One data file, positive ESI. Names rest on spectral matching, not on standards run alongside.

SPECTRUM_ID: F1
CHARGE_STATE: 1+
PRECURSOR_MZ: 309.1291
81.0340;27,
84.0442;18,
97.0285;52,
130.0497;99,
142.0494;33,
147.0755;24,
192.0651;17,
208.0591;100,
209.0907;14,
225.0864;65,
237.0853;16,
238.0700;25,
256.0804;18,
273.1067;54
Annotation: C11H21N2O8+; most likely C11H20N2O8 as [M+H]+. No structure assigned. Class: Carboxylic acids and derivatives. (p = 0.99). Retention time: 2397 s.
Chance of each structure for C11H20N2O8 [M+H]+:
- NC(=O)CCC(NCC(=O)C(O)C(O)C(O)CO)C(=O)O (0.45)
- NC(=O)CCC(NC(C=O)C(O)C(O)C(O)CO)C(=O)O (in silico) (0.03)
- other (0.52)

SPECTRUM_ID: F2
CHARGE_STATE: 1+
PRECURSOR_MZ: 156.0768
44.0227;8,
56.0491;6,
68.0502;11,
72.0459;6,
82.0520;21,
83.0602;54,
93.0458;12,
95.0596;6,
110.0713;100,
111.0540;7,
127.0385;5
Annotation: Putatively histidine (C6H9N3O2, [M+H]+): NC(Cc1c[nH]cn1)C(=O)O. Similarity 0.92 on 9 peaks. Retention time: 2369 s.

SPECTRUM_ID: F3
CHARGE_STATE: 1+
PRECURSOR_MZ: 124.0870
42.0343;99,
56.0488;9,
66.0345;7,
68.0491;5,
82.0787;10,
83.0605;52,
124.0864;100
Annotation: The ion is C6H10N3+. (p = 0.98). Retention time: 2427 s.

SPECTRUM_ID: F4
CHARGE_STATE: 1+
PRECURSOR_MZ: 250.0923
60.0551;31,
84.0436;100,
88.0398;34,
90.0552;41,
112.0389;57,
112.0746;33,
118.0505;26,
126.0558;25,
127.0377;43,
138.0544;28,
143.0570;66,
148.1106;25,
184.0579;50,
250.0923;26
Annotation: The ion is C9H16NO7+. (p = 0.94). Retention time: 2420 s.
Chance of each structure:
- Neuraminic acid, NC1C(O)CC(O)(C(=O)O)OC1C(O)C(O)CO as [M+H-H2O]+ (0.25)
- 5-acetamido-3,4-dihydroxy-6-methoxyoxane-2-carboxylic acid, COC1OC(C(=O)O)C(O)C(O)C1NC(C)=O as [M+H]+ (0.07)
- other (0.68)

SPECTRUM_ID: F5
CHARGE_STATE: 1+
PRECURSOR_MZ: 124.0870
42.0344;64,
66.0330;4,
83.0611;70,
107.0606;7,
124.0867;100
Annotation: The ion is C6H10N3+. (p = 1.00). Retention time: 2391 s.

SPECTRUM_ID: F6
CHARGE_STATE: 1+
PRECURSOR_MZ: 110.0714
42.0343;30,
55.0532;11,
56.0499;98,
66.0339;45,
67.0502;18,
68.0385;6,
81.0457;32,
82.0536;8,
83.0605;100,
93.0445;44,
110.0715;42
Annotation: C5H8N3+; most likely C5H7N3 as [M+H]+. No structure assigned. (p = 0.86). Retention time: 2436 s.
Chance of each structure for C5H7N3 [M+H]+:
- 2-(1H-imidazol-5-yl)ethenamine, NC=Cc1cnc[nH]1 (0.06)
- 3,4-diaminopyridine, N=c1cc[nH]cc1N (0.04)
- other (0.90)

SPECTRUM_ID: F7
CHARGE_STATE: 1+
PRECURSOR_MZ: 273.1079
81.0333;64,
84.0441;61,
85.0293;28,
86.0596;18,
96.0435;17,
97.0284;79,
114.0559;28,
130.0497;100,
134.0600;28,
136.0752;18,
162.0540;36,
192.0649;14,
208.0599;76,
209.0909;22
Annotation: The ion is C11H17N2O6+. Class: Carboxylic acids and derivatives. (p = 0.99). Retention time: 2376 s.

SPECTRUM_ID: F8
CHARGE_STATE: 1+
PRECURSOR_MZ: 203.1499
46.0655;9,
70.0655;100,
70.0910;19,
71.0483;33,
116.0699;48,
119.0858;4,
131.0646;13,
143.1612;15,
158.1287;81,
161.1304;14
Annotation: C8H19N4O2+; most likely C8H18N4O2 as [M+H]+. No structure assigned. (p = 0.90). Retention time: 2371 s.
Chance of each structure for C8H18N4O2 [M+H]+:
- Symmetric dimethylarginine, CN=C(NC)NCCCC(N)C(=O)O (0.29)
- N,N-dimethylarginine, [H]N=C(NCCCC(N)C(=O)O)N(C)C (0.11)
- Arginine ethyl ester, CCOC(=O)C(N)CCCNC(=N)N (0.04)
- other (0.56)

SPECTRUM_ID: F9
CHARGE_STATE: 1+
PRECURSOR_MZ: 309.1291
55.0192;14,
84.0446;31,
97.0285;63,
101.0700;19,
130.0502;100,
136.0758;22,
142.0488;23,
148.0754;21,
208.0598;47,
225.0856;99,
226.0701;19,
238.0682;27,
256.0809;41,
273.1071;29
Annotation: C11H21N2O8+; most likely C11H20N2O8 as [M+H]+. No structure assigned. Class: Carboxylic acids and derivatives. (p = 0.92). Retention time: 2431 s.
Chance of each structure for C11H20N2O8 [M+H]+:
- NC(=O)CCC(NCC(=O)C(O)C(O)C(O)CO)C(=O)O (0.45)
- NC(=O)CCC(NC(C=O)C(O)C(O)C(O)CO)C(=O)O (in silico) (0.03)
- other (0.52)

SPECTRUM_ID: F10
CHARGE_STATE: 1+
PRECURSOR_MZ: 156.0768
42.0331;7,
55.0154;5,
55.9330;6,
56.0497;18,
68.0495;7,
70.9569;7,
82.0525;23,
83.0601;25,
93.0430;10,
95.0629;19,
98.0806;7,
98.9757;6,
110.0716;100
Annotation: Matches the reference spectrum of histidine. Formula C6H9N3O2, ion [M+H]+, structure NC(Cc1c[nH]cn1)C(=O)O. (Organic acids and derivatives / Carboxylic acids and derivatives). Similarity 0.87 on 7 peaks. Retention time: 2403 s.

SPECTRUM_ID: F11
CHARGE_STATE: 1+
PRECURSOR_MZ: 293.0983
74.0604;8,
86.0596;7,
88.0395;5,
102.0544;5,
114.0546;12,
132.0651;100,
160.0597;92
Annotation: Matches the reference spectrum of EDTA. Formula C10H16N2O8, ion [M+H]+, structure O=C(O)CN(CCN(CC(=O)O)CC(=O)O)CC(=O)O. (Organic acids and derivatives > Carboxylic acids and derivatives). Retention time: 2466 s.

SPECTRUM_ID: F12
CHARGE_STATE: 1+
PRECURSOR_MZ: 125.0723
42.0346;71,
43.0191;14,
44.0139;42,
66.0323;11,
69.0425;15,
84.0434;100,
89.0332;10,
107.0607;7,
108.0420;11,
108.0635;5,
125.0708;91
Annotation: The ion is C6H9N2O+. (p = 0.91). Retention time: 2426 s.

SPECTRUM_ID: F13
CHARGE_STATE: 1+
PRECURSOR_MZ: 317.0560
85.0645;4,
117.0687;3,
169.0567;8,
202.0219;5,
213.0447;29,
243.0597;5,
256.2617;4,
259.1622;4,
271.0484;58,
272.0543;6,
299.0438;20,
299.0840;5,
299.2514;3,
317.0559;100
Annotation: Unknown. Retention time: 2419 s.

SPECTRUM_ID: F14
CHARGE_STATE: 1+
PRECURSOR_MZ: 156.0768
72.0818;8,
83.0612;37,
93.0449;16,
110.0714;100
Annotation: Neutral formula C6H9N3O2 ([M+H]+); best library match histidine, SMILES NC(Cc1c[nH]cn1)C(=O)O. Retention time: 2371 s.

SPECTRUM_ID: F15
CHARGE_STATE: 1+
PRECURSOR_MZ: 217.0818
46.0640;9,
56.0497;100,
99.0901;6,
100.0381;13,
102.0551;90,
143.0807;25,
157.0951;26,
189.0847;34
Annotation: C8H13N2O5+; most likely C8H12N2O5 as [M+H]+. No structure assigned. (p = 0.94). Retention time: 2363 s.
Chance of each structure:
- 2-[4-(carboxymethyl)-3-oxopiperazin-1-yl]acetic acid, O=C(O)CN1CCN(CC(=O)O)C(=O)C1 as [M+H]+ (0.39)
- Ethylenediaminetriacetic acid, O=C(O)CNCCN(CC(=O)O)CC(=O)O as [M+H-H2O]+ (0.10)
- other (0.51)

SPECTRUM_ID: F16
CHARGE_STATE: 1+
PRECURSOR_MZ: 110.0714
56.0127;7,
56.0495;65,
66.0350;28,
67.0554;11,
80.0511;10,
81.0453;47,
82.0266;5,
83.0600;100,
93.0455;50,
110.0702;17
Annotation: C5H8N3+; most likely C5H7N3 as [M+H]+. No structure assigned. (p = 0.87). Retention time: 2435 s.
Chance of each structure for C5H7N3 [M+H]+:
- 2-(1H-imidazol-5-yl)ethenamine, NC=Cc1cnc[nH]1 (0.06)
- 3,4-diaminopyridine, N=c1cc[nH]cc1N (0.04)
- other (0.90)

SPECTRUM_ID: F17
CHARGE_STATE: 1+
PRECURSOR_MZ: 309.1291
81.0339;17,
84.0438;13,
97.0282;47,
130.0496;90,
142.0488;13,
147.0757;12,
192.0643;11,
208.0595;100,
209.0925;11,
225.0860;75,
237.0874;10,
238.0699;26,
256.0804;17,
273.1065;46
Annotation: C11H21N2O8+; most likely C11H20N2O8 as [M+H]+. No structure assigned. Class: Carboxylic acids and derivatives. (p = 0.99). Retention time: 2364 s.
Chance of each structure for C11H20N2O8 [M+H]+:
- NC(=O)CCC(NCC(=O)C(O)C(O)C(O)CO)C(=O)O (0.45)
- NC(=O)CCC(NC(C=O)C(O)C(O)C(O)CO)C(=O)O (in silico) (0.03)
- other (0.52)

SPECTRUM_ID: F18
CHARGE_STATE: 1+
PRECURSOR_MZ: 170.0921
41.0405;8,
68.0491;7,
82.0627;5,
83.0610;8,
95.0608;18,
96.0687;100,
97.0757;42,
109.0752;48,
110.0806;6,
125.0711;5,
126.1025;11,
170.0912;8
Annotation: 3-methylhistidine, C7H11N3O2, [M+H]+, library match (level 2). SMILES c1(CC(N)C(=O)O)cncn1C Alternative with the same formula: 1-Methyl-L-histidine (Cn1cnc(CC(N)C(=O)O)c1). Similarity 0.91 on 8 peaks. Retention time: 2448 s.

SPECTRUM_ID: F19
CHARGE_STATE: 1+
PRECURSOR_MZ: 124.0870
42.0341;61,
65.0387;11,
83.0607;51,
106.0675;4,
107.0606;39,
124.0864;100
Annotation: The ion is C6H10N3+. (p = 1.00). Retention time: 2392 s.

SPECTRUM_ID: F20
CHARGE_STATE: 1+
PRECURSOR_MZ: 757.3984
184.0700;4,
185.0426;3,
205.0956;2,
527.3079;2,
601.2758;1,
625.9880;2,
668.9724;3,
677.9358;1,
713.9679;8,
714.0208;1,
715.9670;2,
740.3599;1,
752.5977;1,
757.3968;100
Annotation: No annotation. Retention time: 2394 s.

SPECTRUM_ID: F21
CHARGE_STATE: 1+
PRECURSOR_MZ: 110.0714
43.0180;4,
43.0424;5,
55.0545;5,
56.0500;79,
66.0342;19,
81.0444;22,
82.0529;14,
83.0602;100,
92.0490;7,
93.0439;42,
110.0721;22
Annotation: The ion is C5H8N3+. Possibly formed in the source. (p = 1.00). Retention time: 2367 s.

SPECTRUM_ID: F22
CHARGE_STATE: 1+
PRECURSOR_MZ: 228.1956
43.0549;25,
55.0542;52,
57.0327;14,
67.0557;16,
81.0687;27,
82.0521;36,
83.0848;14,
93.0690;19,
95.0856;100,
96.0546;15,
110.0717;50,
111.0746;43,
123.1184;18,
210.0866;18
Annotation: The ion is C13H26NO2+. (p = 0.95). Retention time: 2409 s.
Chance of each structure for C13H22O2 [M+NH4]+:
- Neryl propionate, CCC(=O)OCC=C(C)CCC=C(C)C (0.18)
- other (0.82)

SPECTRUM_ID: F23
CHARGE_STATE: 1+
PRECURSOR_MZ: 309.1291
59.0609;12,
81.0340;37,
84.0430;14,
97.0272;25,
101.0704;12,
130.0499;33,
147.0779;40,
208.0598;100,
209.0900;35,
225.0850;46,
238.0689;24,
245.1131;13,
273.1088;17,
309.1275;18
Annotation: C11H21N2O8+; most likely C11H20N2O8 as [M+H]+. No structure assigned. Class: Carboxylic acids and derivatives. (p = 0.94). Retention time: 2465 s.
Chance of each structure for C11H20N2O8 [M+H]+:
- NC(=O)CCC(NCC(=O)C(O)C(O)C(O)CO)C(=O)O (0.45)
- NC(=O)CCC(NC(C=O)C(O)C(O)C(O)CO)C(=O)O (in silico) (0.03)
- other (0.52)

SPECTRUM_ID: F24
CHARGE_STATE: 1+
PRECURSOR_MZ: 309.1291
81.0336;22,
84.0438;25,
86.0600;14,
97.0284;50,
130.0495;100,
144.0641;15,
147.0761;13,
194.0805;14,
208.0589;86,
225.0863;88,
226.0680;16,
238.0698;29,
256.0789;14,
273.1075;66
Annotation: C11H21N2O8+; most likely C11H20N2O8 as [M+H]+. No structure assigned. Class: Carboxylic acids and derivatives. (p = 0.99). Retention time: 2399 s.
Chance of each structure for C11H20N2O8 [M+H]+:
- NC(=O)CCC(NCC(=O)C(O)C(O)C(O)CO)C(=O)O (0.45)
- NC(=O)CCC(NC(C=O)C(O)C(O)C(O)CO)C(=O)O (in silico) (0.03)
- other (0.52)

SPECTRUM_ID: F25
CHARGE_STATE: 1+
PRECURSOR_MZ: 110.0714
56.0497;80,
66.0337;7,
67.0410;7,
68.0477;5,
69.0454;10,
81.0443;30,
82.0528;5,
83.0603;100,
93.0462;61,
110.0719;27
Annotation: The ion is C5H8N3+. Possibly formed in the source. (p = 1.00). Retention time: 2402 s.

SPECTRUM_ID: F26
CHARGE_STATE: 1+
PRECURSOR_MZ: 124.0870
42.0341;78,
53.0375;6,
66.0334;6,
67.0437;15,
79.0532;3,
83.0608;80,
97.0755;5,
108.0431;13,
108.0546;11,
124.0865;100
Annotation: The ion is C6H10N3+. Possibly formed in the source. (p = 1.00). Retention time: 2424 s.

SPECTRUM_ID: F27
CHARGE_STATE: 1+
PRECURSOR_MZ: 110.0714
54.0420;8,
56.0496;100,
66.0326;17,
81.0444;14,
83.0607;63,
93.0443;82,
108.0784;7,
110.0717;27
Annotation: The ion is C5H8N3+. Possibly formed in the source. (p = 1.00). Retention time: 2400 s.

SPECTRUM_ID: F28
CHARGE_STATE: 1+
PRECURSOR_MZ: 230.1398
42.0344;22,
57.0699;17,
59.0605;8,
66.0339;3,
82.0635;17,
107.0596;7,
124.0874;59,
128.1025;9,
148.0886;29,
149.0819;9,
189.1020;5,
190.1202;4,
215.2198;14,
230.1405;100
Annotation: The ion is C12H16N5+. Class: Diazines. (p = 0.94). Retention time: 2422 s.

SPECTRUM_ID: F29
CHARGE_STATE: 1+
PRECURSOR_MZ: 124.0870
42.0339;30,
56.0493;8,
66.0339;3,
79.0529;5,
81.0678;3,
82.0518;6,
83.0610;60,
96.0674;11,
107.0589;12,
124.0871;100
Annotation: The ion is C6H10N3+. (p = 1.00). Retention time: 2460 s.

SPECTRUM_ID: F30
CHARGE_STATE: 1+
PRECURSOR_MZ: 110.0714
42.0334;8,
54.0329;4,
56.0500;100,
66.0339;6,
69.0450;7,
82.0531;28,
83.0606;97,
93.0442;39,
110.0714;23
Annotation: C5H8N3+; most likely C5H7N3 as [M+H]+. No structure assigned. (p = 0.96). Retention time: 2365 s.
Chance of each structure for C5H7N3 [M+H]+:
- 2-(1H-imidazol-5-yl)ethenamine, NC=Cc1cnc[nH]1 (0.07)
- 3,4-diaminopyridine, N=c1cc[nH]cc1N (0.06)
- 5-ethenyl-1H-imidazol-4-amine, C=Cc1[nH]cnc1N (0.03)
- other (0.84)

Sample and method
Organism or sample type: Homo sapiens
MS platform: 6545 Q-TOF LC/MS
Study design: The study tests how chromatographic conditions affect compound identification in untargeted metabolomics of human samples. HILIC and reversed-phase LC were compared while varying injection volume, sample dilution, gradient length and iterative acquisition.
Sample metadata: dose: 10 uL injection
Data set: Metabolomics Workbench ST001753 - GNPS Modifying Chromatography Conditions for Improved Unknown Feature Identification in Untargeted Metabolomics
Tags: GNPS
